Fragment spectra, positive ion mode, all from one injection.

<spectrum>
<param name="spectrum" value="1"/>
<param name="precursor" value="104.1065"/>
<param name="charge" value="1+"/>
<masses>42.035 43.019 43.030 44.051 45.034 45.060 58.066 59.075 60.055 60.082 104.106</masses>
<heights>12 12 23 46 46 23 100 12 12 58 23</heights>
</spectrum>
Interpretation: Putatively Choline (C5H14NO, [M]+): C[N+](C)(C)CCO. (Organonitrogen compounds). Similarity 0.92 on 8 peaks. Retention time: 3.8 min.
Annotated peaks: 104.106 = C5H14NO+ (precursor); 60.082 = C3H10N+ protonated trimethylamine; 58.066 = C3H8N+ dimethyliminium; 45.034 = C2H5O+

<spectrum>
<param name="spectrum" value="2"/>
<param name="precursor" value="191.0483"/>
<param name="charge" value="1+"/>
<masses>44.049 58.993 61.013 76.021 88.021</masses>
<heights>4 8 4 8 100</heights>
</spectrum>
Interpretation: Composition C6H11N2O3S+; not identified further. Class: Carboxylic acids and derivatives. Retention time: 3.8 min.
Annotated peaks: 88.021 = C3H6NS+; 76.021 = C2H6NS+; 44.049 = C2H6N+

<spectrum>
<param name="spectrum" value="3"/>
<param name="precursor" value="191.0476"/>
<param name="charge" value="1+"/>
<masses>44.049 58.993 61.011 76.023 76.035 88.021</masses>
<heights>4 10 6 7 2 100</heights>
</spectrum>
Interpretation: C6H11N2O3S+; most likely C6H10N2O3S as [M+H]+. No structure assigned. Class: Carboxylic acids and derivatives. Retention time: 3.9 min.
Possible structures for C6H10N2O3S [M+H]+ (probability): 2-[[(4R)-1,3-thiazolidine-4-carbonyl]amino]acetic acid, O=C(O)CNC(=O)C1CSCN1 (in silico): 0.22; not listed: 0.78
Annotated peaks: 88.021 = C3H6NS+; 76.023 = C2H6NS+; 61.011 = C2H5S+

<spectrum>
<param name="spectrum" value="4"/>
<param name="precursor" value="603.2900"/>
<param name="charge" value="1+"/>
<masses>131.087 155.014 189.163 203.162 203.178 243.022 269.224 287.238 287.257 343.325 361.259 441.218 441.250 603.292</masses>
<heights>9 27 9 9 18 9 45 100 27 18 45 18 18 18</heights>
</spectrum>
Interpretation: Composition C27H49NaO11P+; not identified further. Another ion of the same compound would help confirm this. Retention time: 4.0 min.
Annotated peaks: 603.292 = C27H49NaO11P+ (precursor); 361.259 = C19H37O6+; 287.257 = C17H35O3+; 287.238 = C20H31O+; 203.162 = C11H23O3+; 189.163 = C14H21+; 131.087 = C10H11+

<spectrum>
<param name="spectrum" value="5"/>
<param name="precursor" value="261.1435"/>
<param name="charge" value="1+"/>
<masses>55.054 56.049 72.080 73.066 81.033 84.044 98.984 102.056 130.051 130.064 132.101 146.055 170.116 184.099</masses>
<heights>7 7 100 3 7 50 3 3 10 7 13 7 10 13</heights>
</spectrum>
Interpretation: C11H21N2O5+; most likely C11H20N2O5 as [M+H]+. No structure assigned. Class: Carboxylic acids and derivatives. Retention time: 4.0 min.
Possible structures for C11H20N2O5 [M+H]+ (probability): COC(=O)C(NC(=O)CCC(N)C(=O)O)C(C)C (in silico): 0.14; not listed: 0.86
Annotated peaks: 132.101 = C6H14NO2+; 130.064 = C9H8N+; 130.051 = C5H8NO3+; 84.044 = C4H6NO+; 81.033 = C5H5O+; 72.080 = C4H10N+; 56.049 = C3H6N+; 55.054 = C4H7+

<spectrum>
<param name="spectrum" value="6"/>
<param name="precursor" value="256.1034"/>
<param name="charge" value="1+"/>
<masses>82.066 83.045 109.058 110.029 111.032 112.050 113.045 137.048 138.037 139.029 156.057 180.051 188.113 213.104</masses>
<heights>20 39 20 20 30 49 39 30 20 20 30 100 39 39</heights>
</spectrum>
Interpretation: Composition C9H14N5O4+; not identified further. Another ion of the same compound would help confirm this. Retention time: 4.0 min.
Annotated peaks: 180.051 = C6H6N5O2+; 112.050 = C4H6N3O+; 82.066 = C5H8N+

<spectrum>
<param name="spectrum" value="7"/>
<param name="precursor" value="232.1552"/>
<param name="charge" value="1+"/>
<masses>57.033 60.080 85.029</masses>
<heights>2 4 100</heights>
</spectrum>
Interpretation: Composition C11H22NO4+; not identified further. Class: Fatty Acyls. Retention time: 4.1 min.
Annotated peaks: 85.029 = C4H5O2+

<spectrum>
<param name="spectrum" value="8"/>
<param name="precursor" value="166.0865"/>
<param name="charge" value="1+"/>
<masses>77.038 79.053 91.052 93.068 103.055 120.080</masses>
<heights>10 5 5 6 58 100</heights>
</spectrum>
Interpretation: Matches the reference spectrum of Phenylalanine. Formula C9H11NO2, ion [M+H]+, structure NC(Cc1ccccc1)C(=O)O. (Organic acids and derivatives / Carboxylic acids and derivatives). Retention time: 4.1 min.
Annotated peaks: 120.080 = C8H10N+ phenylalanine immonium; 103.055 = C8H7+; 79.053 = C6H7+ (*c1ccccc1); 77.038 = C6H5+ phenyl

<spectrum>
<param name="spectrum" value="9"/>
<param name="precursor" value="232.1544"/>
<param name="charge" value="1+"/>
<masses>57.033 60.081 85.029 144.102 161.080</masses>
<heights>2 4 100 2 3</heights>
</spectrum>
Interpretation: Composition C11H22NO4+; not identified further. Class: Fatty Acyls. Retention time: 4.2 min.
Annotated peaks: 85.029 = C4H5O2+; 60.081 = C3H10N+

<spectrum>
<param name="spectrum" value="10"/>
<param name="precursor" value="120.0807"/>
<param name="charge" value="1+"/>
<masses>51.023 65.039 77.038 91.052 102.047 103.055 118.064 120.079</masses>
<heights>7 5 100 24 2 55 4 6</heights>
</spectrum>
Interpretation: Composition C8H10N+; not identified further. Class: Benzene and substituted derivatives. Retention time: 4.2 min.
Annotated peaks: 103.055 = C8H7+; 77.038 = C6H5+; 65.039 = C5H5+; 51.023 = C4H3+

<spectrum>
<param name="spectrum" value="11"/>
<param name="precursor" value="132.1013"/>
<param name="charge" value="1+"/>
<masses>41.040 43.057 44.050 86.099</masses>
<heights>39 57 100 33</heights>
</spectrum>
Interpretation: [M+H]+ of C6H13NO2. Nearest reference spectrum Leucine, CC(C)CC(N)C(=O)O; the fit is partial, so an isomer is as likely. Alternative with the same formula: Norleucine (CCCCC(N)C(=O)O). Class: Organic acids and derivatives > Carboxylic acids and derivatives. Retention time: 4.3 min.
Annotated peaks: 44.050 = C2H6N+

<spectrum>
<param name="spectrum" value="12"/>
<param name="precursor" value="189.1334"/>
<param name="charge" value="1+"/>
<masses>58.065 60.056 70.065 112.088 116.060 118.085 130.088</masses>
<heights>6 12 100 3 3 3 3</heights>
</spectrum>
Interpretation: C7H17N4O2+; most likely C7H16N4O2 as [M+H]+. No structure assigned. Class: Carboxylic acids and derivatives. Retention time: 4.4 min.
Possible structures for C7H16N4O2 [M+H]+ (probability): Arginine methyl ester, COC(=O)C(N)CCCN=C(N)N: 0.13; not listed: 0.87
Annotated peaks: 70.065 = C4H8N+; 58.065 = C3H8N+

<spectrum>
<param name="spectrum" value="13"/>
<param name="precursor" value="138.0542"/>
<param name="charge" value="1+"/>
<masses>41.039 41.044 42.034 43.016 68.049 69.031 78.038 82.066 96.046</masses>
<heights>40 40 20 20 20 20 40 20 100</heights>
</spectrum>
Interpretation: Composition C7H8NO2+; not identified further. Possibly formed in the source. Retention time: 4.5 min.
Annotated peaks: 96.046 = C5H6NO+; 82.066 = C5H8N+; 68.049 = C4H6N+; 42.034 = C2H4N+; 41.039 = C3H5+

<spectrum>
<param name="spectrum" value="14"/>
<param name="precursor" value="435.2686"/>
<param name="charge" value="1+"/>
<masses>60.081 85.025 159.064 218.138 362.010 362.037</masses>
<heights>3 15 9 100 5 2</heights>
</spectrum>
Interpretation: Composition C20H39N2O8+; not identified further. Class: Fatty Acyls. Retention time: 4.5 min.
Annotated peaks: 218.138 = C10H20NO4+; 159.064 = C7H11O4+

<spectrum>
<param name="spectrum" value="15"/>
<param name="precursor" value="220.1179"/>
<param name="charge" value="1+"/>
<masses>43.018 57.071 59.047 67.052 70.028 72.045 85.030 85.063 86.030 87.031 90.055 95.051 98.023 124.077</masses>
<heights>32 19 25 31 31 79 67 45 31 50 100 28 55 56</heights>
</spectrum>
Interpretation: [M+H]+ of pantothenic acid (C9H17NO5); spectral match. CC(C)(CO)C(O)C(=O)NCCC(=O)O. Class: Organic oxygen compounds / Organooxygen compounds. Retention time: 4.5 min.
Annotated peaks: 124.077 = C7H10NO+; 98.023 = C4H4NO2+; 90.055 = C3H8NO2+; 72.045 = C3H6NO+; 70.028 = C3H4NO+; 57.071 = C4H9+; 43.018 = C2H3O+

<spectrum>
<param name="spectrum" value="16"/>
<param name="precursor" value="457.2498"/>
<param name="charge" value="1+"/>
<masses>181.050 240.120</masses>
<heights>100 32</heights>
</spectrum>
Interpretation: Composition C20H38N2NaO8+; not identified further. Another ion of the same compound would help confirm this. Retention time: 4.5 min.
Annotated peaks: 240.120 = C10H19NNaO4+; 181.050 = C9H9O4+

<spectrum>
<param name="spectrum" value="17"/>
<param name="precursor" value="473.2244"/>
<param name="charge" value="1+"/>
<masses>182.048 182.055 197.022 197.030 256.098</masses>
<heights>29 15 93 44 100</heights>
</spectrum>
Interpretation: Composition C20H38KN2O8+; not identified further. Another ion of the same compound would help confirm this. Retention time: 4.5 min.
Annotated peaks: 256.098 = C15H14NO3+; 197.030 = C5H9O8+

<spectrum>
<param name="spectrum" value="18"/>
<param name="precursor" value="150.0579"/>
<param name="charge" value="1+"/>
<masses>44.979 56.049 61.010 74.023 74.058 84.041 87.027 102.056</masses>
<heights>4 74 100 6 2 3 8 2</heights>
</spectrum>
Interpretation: Putatively Methionine (C5H11NO2S, [M+H]+): CSCCC(N)C(=O)O. Belongs to Organic acids and derivatives / Carboxylic acids and derivatives. Retention time: 4.5 min.
Annotated peaks: 102.056 = C4H8NO2+; 87.027 = C4H7S+; 74.023 = C2H4NO2+; 61.010 = C2H5S+; 56.049 = C3H6N+

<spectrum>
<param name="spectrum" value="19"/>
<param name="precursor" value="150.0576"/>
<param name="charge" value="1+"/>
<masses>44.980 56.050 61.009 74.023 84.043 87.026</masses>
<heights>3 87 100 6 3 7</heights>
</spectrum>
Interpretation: Level 2: Methionine | C5H11NO2S | [M+H]+ | CSCCC(N)C(=O)O. Compound class: Organic acids and derivatives > Carboxylic acids and derivatives. Retention time: 4.6 min.
Annotated peaks: 87.026 = C4H7S+; 84.043 = C4H6NO+; 74.023 = C2H4NO2+; 56.050 = C3H6N+; 44.980 = CHS+

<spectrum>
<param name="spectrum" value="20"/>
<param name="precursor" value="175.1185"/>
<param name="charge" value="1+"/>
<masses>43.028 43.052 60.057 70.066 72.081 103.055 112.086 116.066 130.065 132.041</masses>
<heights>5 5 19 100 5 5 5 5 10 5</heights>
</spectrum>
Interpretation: Putatively Arginine (C6H14N4O2, [M+H]+): N=C(N)NCCCC(N)C(=O)O. Belongs to Organic acids and derivatives > Carboxylic acids and derivatives. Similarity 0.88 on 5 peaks. Retention time: 4.6 min.
Annotated peaks: 112.086 = C5H10N3+; 72.081 = C4H10N+; 70.066 = C4H8N+

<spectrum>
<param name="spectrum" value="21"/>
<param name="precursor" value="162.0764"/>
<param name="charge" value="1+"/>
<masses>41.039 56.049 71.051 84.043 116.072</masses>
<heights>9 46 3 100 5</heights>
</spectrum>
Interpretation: C6H12NO4+; most likely C6H11NO4 as [M+H]+. No structure assigned. Class: Carboxylic acids and derivatives. Retention time: 4.7 min.
Possible structures for C6H11NO4 [M+H]+ (probability): Glutamic acid gamma methyl ester, COC(=O)CCC(N)C(=O)O: 0.43; methyl glutamate, COC(=O)C(N)CCC(=O)O: 0.06; not listed: 0.51
Annotated peaks: 84.043 = C4H6NO+; 56.049 = C3H6N+; 41.039 = C3H5+

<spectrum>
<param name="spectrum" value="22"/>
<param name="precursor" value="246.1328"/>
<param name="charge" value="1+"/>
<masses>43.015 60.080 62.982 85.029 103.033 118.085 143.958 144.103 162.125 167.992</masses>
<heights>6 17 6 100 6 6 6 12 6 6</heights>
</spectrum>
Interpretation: CAR 4:1;O, C11H19NO5, [M+H]+; acylcarnitine by its class-specific fragments. Retention time: 4.7 min.
Annotated peaks: 144.103 = C7H14NO2+; 118.085 = C5H12NO2+; 85.029 = C4H5O2+; 60.080 = C3H10N+

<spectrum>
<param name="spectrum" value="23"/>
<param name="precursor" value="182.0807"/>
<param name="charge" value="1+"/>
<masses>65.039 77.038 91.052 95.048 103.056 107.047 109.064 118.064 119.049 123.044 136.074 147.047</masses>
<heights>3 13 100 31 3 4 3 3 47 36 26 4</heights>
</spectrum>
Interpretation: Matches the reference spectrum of Tyrosine. Formula C9H11NO3, ion [M+H]+, structure NC(Cc1ccc(O)cc1)C(=O)O. Compound class: Organic acids and derivatives > Carboxylic acids and derivatives. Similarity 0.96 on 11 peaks. Retention time: 4.9 min.
Annotated peaks: 123.044 = C7H7O2+; 119.049 = C8H7O+; 118.064 = C8H8N+; 109.064 = C7H9O+ (*Cc1ccc(O)cc1); 95.048 = C6H7O+ (*c1ccc(O)cc1); 77.038 = C6H5+ phenyl; 65.039 = C5H5+

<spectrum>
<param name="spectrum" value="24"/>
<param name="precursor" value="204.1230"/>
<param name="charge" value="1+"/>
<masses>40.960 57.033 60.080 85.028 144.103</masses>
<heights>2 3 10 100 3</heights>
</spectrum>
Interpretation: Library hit: Acetylcarnitine; C9H17NO4; [M+H]+; CC(=O)OC(CC(=O)[O-])C[N+](C)(C)C. Compound class: Lipids and lipid-like molecules > Fatty Acyls. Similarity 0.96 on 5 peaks. Retention time: 4.9 min.
Annotated peaks: 144.103 = C7H14NO2+; 85.028 = C4H5O2+ acylcarnitine marker; 60.080 = C3H10N+ protonated trimethylamine; 57.033 = C3H5O+

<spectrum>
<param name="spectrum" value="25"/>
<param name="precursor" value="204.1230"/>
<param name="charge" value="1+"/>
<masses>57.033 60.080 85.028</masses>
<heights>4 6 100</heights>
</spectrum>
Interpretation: [M+H]+ of Acetylcarnitine (C9H17NO4); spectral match. CC(=O)OC(CC(=O)[O-])C[N+](C)(C)C. Belongs to Lipids and lipid-like molecules > Fatty Acyls. Retention time: 4.9 min.
Annotated peaks: 85.028 = C4H5O2+ acylcarnitine marker; 60.080 = C3H10N+ protonated trimethylamine; 57.033 = C3H5O+

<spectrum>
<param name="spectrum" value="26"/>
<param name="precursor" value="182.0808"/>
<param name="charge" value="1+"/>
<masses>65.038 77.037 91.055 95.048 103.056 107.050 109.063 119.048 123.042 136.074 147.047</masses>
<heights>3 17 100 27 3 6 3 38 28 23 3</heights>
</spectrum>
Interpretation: Level 2: Tyrosine | C9H11NO3 | [M+H]+ | NC(Cc1ccc(O)cc1)C(=O)O. (Organic acids and derivatives > Carboxylic acids and derivatives). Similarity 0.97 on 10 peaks. Retention time: 5.0 min.
Annotated peaks: 119.048 = C8H7O+; 107.050 = C7H7O+ hydroxybenzyl; 95.048 = C6H7O+ (*c1ccc(O)cc1); 91.055 = C7H7+ benzyl/tropylium; 65.038 = C5H5+

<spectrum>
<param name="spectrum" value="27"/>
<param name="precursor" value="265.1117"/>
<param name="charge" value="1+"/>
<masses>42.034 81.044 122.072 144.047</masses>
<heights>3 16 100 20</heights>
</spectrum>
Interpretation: Composition C12H17N4OS+; not identified further. Class: Diazines. Retention time: 5.0 min.
Annotated peaks: 144.047 = C6H10NOS+; 122.072 = C6H8N3+; 81.044 = C4H5N2+

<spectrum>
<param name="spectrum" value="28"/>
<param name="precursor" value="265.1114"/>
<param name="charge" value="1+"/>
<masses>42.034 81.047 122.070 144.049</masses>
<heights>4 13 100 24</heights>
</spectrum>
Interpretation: Composition C12H17N4OS+; not identified further. Class: Diazines. Retention time: 5.0 min.
Annotated peaks: 122.070 = C6H8N3+

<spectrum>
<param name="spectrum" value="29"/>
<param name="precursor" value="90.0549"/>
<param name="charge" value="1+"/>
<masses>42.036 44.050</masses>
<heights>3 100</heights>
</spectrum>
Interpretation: C3H8NO2+; most likely C3H7NO2 as [M+H]+. No structure assigned. Class: Carboxylic acids and derivatives. Retention time: 5.6 min.
Possible structures for C3H7NO2 [M+H]+ (probability): Alanine, CC(N)C(=O)O: 0.32; Sarcosine, CNCC(=O)O: 0.12; not listed: 0.56
Annotated peaks: 44.050 = C2H6N+

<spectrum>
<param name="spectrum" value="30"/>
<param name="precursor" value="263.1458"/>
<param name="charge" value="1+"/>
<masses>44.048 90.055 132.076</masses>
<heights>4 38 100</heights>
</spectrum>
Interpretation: Composition C8H19N6O4+; not identified further. Class: Carboxylic acids and derivatives. Retention time: 5.6 min.
Annotated peaks: 132.076 = C4H10N3O2+; 90.055 = C3H8NO2+

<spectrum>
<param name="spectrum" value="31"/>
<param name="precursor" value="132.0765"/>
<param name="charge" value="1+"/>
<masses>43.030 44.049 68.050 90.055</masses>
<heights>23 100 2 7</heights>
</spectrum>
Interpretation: C4H10N3O2+; most likely C4H9N3O2 as [M+H]+. No structure assigned. Class: Carboxylic acids and derivatives. Retention time: 5.7 min.
Possible structures for C4H9N3O2 [M+H]+ (probability): Creatine, CN(CC(=O)O)C(=N)N: 0.21; not listed: 0.79
Annotated peaks: 90.055 = C3H8NO2+; 44.049 = C2H6N+

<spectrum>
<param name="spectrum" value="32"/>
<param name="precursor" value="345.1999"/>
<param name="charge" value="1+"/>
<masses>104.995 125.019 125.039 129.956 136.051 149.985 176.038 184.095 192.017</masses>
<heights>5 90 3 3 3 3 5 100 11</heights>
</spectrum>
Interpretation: Composition C14H30N2NaO6+; not identified further. Another ion of the same compound would help confirm this. Retention time: 5.7 min.

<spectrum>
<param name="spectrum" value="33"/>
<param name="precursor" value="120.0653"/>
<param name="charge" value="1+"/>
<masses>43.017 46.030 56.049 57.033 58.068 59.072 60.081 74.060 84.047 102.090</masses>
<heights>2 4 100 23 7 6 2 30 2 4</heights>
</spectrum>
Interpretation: [M+H]+, C4H9NO3, CC(O)C(N)C(=O)O, threonine [level 2]. Belongs to Carboxylic acids and derivatives. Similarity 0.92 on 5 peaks. Retention time: 5.7 min.
Annotated peaks: 74.060 = C3H8NO+; 57.033 = C3H5O+; 56.049 = C3H6N+; 46.030 = CH4NO+

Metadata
Organism or sample type: Homo sapiens
Acquired on: ABI Sciex 6600 TripleTOF
Study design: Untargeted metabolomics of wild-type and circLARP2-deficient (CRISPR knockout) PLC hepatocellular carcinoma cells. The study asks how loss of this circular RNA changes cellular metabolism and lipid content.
Genotype: wild type
Material: Cultured cells
Strain: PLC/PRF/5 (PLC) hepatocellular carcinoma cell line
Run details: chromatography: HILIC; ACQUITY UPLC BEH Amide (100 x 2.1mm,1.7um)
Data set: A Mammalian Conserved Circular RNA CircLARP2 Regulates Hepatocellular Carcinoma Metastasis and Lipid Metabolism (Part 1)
